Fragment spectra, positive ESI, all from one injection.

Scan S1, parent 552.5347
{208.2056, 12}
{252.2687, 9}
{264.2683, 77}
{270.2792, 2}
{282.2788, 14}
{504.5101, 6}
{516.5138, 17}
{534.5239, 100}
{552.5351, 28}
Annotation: Level 3: Cer 18:1;O2/17:0 | C35H69NO3 | [M+H]+. Elutes at 436 s.
Annotated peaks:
m/z 208.2056 C14H26N+
m/z 252.2687 C17H34N+
m/z 264.2683 C18H34N+
m/z 282.2788 C18H36NO+
m/z 516.5138 C35H66NO+
m/z 534.5239 C35H68NO2+
m/z 552.5351 C35H70NO3+ (precursor)

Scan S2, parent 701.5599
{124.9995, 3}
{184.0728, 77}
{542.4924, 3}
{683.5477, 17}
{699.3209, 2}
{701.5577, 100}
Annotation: sphingomyelin; SM 34:2;O2; C39H77N2O6P; [M+H]+. Only the total of carbons and double bonds is known. Elutes at 351 s.
Annotated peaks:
m/z 184.0728 C5H15NO4P+
m/z 683.5477 C39H76N2O5P+
m/z 701.5577 C39H78N2O6P+ (precursor)

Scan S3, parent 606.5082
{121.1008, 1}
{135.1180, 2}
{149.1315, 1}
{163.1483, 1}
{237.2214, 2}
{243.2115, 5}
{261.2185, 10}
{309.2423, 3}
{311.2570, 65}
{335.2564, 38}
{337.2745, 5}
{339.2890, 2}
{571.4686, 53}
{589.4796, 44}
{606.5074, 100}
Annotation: Fragments are those of a diacylglycerol. Mass fits DG 16:1_18:3, C37H64O5, as [M+NH4]+. Double-bond positions are not determined. Elutes at 408 s.
Annotated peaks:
m/z 243.2115 C18H27+
m/z 309.2423 C19H33O3+
m/z 311.2570 C19H35O3+
m/z 335.2564 C21H35O3+
m/z 337.2745 C21H37O3+
m/z 571.4686 C37H63O4+
m/z 589.4796 C37H65O5+
m/z 606.5074 C37H68NO5+ (precursor)

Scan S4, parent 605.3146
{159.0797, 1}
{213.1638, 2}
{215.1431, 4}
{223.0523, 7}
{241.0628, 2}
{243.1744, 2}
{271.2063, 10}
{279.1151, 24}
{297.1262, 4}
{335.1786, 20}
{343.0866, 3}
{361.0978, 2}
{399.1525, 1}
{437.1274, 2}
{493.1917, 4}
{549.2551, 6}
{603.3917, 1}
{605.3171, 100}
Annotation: [M+H]+ of C33H50O6P2. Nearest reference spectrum Bis (2,4-di-tert-butylphenyl) pentaerythritol diphosphite, CC(C)(C)c1ccc(OP2OCC3(CO2)COP(Oc2ccc(C(C)(C)C)cc2C(C)(C)C)OC3)c(C(C)(C)C)c1; the fit is partial, so an isomer is as likely. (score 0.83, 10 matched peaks). Elutes at 444 s.
Annotated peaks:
m/z 159.0797 C11H11O+
m/z 213.1638 C16H21+
m/z 215.1431 C15H19O+
m/z 223.0523 C11H12O3P+
m/z 243.1744 C17H23O+
m/z 271.2063 C19H27O+
m/z 335.1786 C19H28O3P+
m/z 605.3171 C33H51O6P2+ (precursor)

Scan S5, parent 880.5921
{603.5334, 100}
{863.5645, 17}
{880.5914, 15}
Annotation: Ion C45H87NO13P+, likely [M+NH4]+ of C45H83O13P; structure open. Likely class: Glycerophospholipids. (p = 1.00). Elutes at 350 s.
Annotated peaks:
m/z 603.5334 C39H71O4+
m/z 863.5645 C45H84O13P+
m/z 880.5914 C45H87NO13P+ (precursor)

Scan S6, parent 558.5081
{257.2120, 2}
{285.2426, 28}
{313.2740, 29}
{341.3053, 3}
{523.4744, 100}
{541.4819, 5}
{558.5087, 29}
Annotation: Lipid: DG 14:0_16:0 (C33H64O5, [M+NH4]+). Elutes at 444 s.
Annotated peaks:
m/z 285.2426 C17H33O3+
m/z 313.2740 C19H37O3+
m/z 523.4744 C33H63O4+
m/z 541.4819 C33H65O5+
m/z 558.5087 C33H68NO5+ (precursor)

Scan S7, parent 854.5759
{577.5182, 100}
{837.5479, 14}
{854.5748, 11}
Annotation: Ion C43H85NO13P+, likely [M+NH4]+ of C43H81O13P; structure open. Likely class: Glycerophospholipids. (p = 1.00). Elutes at 342 s.
Annotated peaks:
m/z 577.5182 C37H69O4+
m/z 837.5479 C43H82O13P+
m/z 854.5748 C43H85NO13P+ (precursor)

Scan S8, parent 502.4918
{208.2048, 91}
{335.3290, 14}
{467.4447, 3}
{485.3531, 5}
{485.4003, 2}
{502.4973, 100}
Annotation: No annotation. Elutes at 418 s.

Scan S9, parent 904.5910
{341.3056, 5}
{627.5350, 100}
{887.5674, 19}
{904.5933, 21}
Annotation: Ion C47H87NO13P+, likely [M+NH4]+ of C47H83O13P; structure open. Likely class: Glycerophospholipids. (p = 0.99). Elutes at 355 s.
Annotated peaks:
m/z 341.3056 C21H41O3+
m/z 627.5350 C41H71O4+
m/z 887.5674 C47H84O13P+
m/z 904.5933 C47H87NO13P+ (precursor)

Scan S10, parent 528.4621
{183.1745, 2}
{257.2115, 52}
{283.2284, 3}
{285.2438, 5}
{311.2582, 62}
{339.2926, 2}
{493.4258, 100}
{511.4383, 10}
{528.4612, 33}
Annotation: Fragments are those of a diacylglycerol. Mass fits DG 12:0_16:1, C31H58O5, as [M+NH4]+. Double-bond positions are not determined. Elutes at 375 s.
Annotated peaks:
m/z 257.2115 C15H29O3+
m/z 285.2438 C17H33O3+
m/z 311.2582 C19H35O3+
m/z 493.4258 C31H57O4+
m/z 511.4383 C31H59O5+
m/z 528.4612 C31H62NO5+ (precursor)

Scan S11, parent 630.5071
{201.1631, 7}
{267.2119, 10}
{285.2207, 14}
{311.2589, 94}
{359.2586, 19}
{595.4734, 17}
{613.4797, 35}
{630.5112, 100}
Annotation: diacylglycerol; DG 16:1_20:5; C39H64O5; [M+NH4]+. Elutes at 403 s.
Annotated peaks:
m/z 201.1631 C15H21+
m/z 267.2119 C20H27+
m/z 285.2207 C20H29O+
m/z 311.2589 C19H35O3+
m/z 359.2586 C23H35O3+
m/z 595.4734 C39H63O4+
m/z 613.4797 C39H65O5+
m/z 630.5112 C39H68NO5+ (precursor)

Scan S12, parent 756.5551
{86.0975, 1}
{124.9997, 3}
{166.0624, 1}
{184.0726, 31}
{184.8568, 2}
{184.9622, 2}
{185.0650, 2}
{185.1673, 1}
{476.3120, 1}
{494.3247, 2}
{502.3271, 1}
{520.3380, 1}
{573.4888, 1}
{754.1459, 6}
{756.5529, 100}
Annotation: phosphatidylcholine; PC 34:3; C42H78NO8P; [M+H]+. Only the total of carbons and double bonds is known. Elutes at 354 s.
Annotated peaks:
m/z 124.9997 C2H6O4P+
m/z 184.0726 C5H15NO4P+
m/z 494.3247 C24H49NO7P+
m/z 756.5529 C42H79NO8P+ (precursor)

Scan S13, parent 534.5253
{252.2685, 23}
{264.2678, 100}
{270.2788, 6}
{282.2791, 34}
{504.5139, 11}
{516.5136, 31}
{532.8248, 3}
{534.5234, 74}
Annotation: The ion is C35H68NO2+. Likely class: Sphingolipids. (p = 1.00). Elutes at 428 s.
Annotated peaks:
m/z 252.2685 C17H34N+
m/z 264.2678 C18H34N+
m/z 270.2788 C17H36NO+
m/z 282.2791 C18H36NO+
m/z 504.5139 C34H66NO+
m/z 516.5136 C35H66NO+
m/z 534.5234 C35H68NO2+ (precursor)

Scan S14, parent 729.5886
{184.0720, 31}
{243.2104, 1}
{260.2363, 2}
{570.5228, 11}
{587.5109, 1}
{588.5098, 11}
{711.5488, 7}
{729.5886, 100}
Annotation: sphingomyelin; SM 36:2;O2; C41H81N2O6P; [M+H]+. Only the total of carbons and double bonds is known. Elutes at 381 s.
Annotated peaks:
m/z 260.2363 C18H30N+
m/z 570.5228 C38H68NO2+
m/z 588.5098 C34H71NO4P+
m/z 729.5886 C41H82N2O6P+ (precursor)

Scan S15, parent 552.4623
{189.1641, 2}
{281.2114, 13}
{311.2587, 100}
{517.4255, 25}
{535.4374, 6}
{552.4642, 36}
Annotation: Fragments are those of a diacylglycerol. Mass fits DG 14:2_16:1, C33H58O5, as [M+NH4]+. Double-bond positions are not determined. Elutes at 365 s.
Annotated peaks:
m/z 281.2114 C17H29O3+
m/z 311.2587 C19H35O3+
m/z 517.4255 C33H57O4+
m/z 535.4374 C33H59O5+
m/z 552.4642 C33H62NO5+ (precursor)

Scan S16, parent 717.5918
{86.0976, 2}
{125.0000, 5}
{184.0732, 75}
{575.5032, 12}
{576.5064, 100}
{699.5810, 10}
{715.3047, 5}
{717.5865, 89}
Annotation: SM 35:1;O2, C40H81N2O6P, [M+H]+; sphingomyelin by its class-specific fragments. Only the total of carbons and double bonds is known. Elutes at 380 s.
Annotated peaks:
m/z 125.0000 C2H6O4P+
m/z 184.0732 C5H15NO4P+
m/z 699.5810 C40H80N2O5P+
m/z 717.5865 C40H82N2O6P+ (precursor)

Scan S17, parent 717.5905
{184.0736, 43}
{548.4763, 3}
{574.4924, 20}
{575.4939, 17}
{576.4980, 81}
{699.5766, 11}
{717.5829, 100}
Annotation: Fragments are those of a sphingomyelin. Mass fits SM 35:1;O2, C40H81N2O6P, as [M+H]+. Only the total of carbons and double bonds is known. Elutes at 354 s.
Annotated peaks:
m/z 184.0736 C5H15NO4P+
m/z 699.5766 C40H80N2O5P+
m/z 717.5829 C40H82N2O6P+ (precursor)

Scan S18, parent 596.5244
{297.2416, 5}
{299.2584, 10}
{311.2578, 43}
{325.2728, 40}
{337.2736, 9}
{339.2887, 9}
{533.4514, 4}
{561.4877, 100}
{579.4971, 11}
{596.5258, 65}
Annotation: Fragments are those of a diacylglycerol. Mass fits DG 16:1_17:1, C36H66O5, as [M+NH4]+. Elutes at 439 s.
Annotated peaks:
m/z 297.2416 C18H33O3+
m/z 299.2584 C18H35O3+
m/z 311.2578 C19H35O3+
m/z 325.2728 C20H37O3+
m/z 337.2736 C21H37O3+
m/z 339.2887 C21H39O3+
m/z 561.4877 C36H65O4+
m/z 579.4971 C36H67O5+
m/z 596.5258 C36H70NO5+ (precursor)

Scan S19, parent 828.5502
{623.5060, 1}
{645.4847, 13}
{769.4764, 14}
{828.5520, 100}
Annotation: Ion C46H80NNaO8P+, likely [M+Na]+ of C46H80NO8P; structure open. Likely class: Glycerophospholipids. (p = 0.92). Elutes at 365 s.
Annotated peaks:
m/z 769.4764 C43H71NaO8P+
m/z 828.5520 C46H80NNaO8P+ (precursor)

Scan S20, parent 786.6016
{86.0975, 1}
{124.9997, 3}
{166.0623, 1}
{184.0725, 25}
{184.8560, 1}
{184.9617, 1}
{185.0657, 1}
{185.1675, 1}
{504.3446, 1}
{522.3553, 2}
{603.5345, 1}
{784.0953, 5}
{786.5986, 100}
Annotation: Fragments are those of a phosphatidylcholine. Mass fits PC 36:2, C44H84NO8P, as [M+H]+. Elutes at 420 s.
Annotated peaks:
m/z 124.9997 C2H6O4P+
m/z 184.0725 C5H15NO4P+
m/z 504.3446 C26H51NO6P+
m/z 522.3553 C26H53NO7P+
m/z 786.5986 C44H85NO8P+ (precursor)

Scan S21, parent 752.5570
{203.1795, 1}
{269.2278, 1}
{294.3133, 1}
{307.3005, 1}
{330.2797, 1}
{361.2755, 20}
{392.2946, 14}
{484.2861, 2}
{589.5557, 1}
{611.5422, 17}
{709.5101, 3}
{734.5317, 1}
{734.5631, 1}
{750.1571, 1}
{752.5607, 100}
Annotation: Lipid PE O-38:5 (C43H78NO7P, [M+H]+); chains and positions are not fixed. (p = 0.98). Elutes at 444 s.
Annotated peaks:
m/z 307.3005 C21H39O+
m/z 392.2946 C27H38NO+
m/z 589.5557 C39H73O3+
m/z 611.5422 C41H71O3+
m/z 752.5607 C43H79NO7P+ (precursor)

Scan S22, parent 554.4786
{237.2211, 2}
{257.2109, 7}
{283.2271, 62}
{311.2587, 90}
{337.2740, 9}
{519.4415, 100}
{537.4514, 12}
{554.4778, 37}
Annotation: [M+NH4]+ of DG 14:1_16:1, C33H60O5 (rule-based lipid annotation). Double-bond positions are not determined. Elutes at 384 s.
Annotated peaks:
m/z 257.2109 C15H29O3+
m/z 283.2271 C17H31O3+
m/z 311.2587 C19H35O3+
m/z 337.2740 C21H37O3+
m/z 519.4415 C33H59O4+
m/z 537.4514 C33H61O5+
m/z 554.4778 C33H64NO5+ (precursor)

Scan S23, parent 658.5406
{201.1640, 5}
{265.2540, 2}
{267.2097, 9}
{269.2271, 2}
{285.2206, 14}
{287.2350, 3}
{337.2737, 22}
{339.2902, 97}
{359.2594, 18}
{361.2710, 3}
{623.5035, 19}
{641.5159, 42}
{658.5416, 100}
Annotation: Head-group and chain ions give diacylglycerol: DG 18:1_20:5, C41H68O5, [M+NH4]+. Elutes at 436 s.
Annotated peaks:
m/z 201.1640 C15H21+
m/z 267.2097 C20H27+
m/z 285.2206 C20H29O+
m/z 337.2737 C21H37O3+
m/z 339.2902 C21H39O3+
m/z 359.2594 C23H35O3+
m/z 623.5035 C41H67O4+
m/z 641.5159 C41H69O5+
m/z 658.5416 C41H72NO5+ (precursor)

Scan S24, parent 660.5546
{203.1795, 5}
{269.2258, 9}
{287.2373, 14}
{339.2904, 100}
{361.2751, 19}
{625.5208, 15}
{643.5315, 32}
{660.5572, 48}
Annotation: [M+NH4]+ of DG 18:1_20:4, C41H70O5 (rule-based lipid annotation). Elutes at 456 s.
Annotated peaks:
m/z 203.1795 C15H23+
m/z 269.2258 C20H29+
m/z 287.2373 C20H31O+
m/z 339.2904 C21H39O3+
m/z 361.2751 C23H37O3+
m/z 625.5208 C41H69O4+
m/z 643.5315 C41H71O5+
m/z 660.5572 C41H74NO5+ (precursor)

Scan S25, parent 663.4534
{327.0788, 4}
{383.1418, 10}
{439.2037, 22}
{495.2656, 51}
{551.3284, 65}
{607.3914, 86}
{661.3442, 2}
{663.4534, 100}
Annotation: Tris(2,4-di-tert-butylphenyl)phosphate, C42H63O4P, [M+H]+, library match (level 2). SMILES CC(C)(C)c1ccc(OP(=O)(Oc2ccc(C(C)(C)C)cc2C(C)(C)C)Oc2ccc(C(C)(C)C)cc2C(C)(C)C)c(C(C)(C)C)c1 Isomers are not excluded. Class: Organic phosphoric acids and derivatives. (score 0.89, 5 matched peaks). Elutes at 457 s.
Annotated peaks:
m/z 383.1418 C22H24O4P+
m/z 439.2037 C26H32O4P+
m/z 495.2656 C30H40O4P+
m/z 551.3284 C34H48O4P+
m/z 607.3914 C38H56O4P+
m/z 663.4534 C42H64O4P+ (precursor)

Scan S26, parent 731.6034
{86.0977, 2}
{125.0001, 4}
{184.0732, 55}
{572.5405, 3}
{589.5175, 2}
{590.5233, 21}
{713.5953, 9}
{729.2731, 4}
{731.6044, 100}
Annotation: [M+H]+ of SM 36:1;O2, C41H83N2O6P (rule-based lipid annotation). Elutes at 404 s.
Annotated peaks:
m/z 125.0001 C2H6O4P+
m/z 184.0732 C5H15NO4P+
m/z 572.5405 C38H70NO2+
m/z 713.5953 C41H82N2O5P+
m/z 731.6044 C41H84N2O6P+ (precursor)

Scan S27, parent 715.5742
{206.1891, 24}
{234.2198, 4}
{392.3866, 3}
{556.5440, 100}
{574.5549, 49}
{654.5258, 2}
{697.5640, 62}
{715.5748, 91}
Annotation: Ion C40H80N2O6P+, likely [M+H]+ of C40H79N2O6P; structure open. Likely class: Organic phosphoric acids and derivatives. (p = 0.98). Elutes at 433 s.
Annotated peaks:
m/z 206.1891 C14H24N+
m/z 556.5440 C38H70NO+
m/z 574.5549 C38H72NO2+
m/z 697.5640 C40H78N2O5P+
m/z 715.5748 C40H80N2O6P+ (precursor)

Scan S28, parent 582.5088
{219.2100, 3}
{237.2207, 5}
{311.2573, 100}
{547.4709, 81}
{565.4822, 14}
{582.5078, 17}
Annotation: DG 16:1_16:1, C35H64O5, [M+NH4]+; diacylglycerol by its class-specific fragments. Double-bond positions are not determined. Elutes at 416 s.
Annotated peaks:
m/z 237.2207 C16H29O+
m/z 311.2573 C19H35O3+
m/z 547.4709 C35H63O4+
m/z 565.4822 C35H65O5+
m/z 582.5078 C35H68NO5+ (precursor)

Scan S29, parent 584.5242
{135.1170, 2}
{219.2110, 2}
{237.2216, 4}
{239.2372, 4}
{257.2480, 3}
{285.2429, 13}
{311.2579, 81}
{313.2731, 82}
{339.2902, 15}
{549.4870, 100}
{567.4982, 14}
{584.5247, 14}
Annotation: Level 3: DG 16:0_16:1 | C35H66O5 | [M+NH4]+. Elutes at 446 s.
Annotated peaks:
m/z 237.2216 C16H29O+
m/z 239.2372 C16H31O+
m/z 285.2429 C17H33O3+
m/z 311.2579 C19H35O3+
m/z 313.2731 C19H37O3+
m/z 339.2902 C21H39O3+
m/z 549.4870 C35H65O4+
m/z 567.4982 C35H67O5+
m/z 584.5247 C35H70NO5+ (precursor)

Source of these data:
Method: QTOF positive mode
Run type: pooled QC
Title: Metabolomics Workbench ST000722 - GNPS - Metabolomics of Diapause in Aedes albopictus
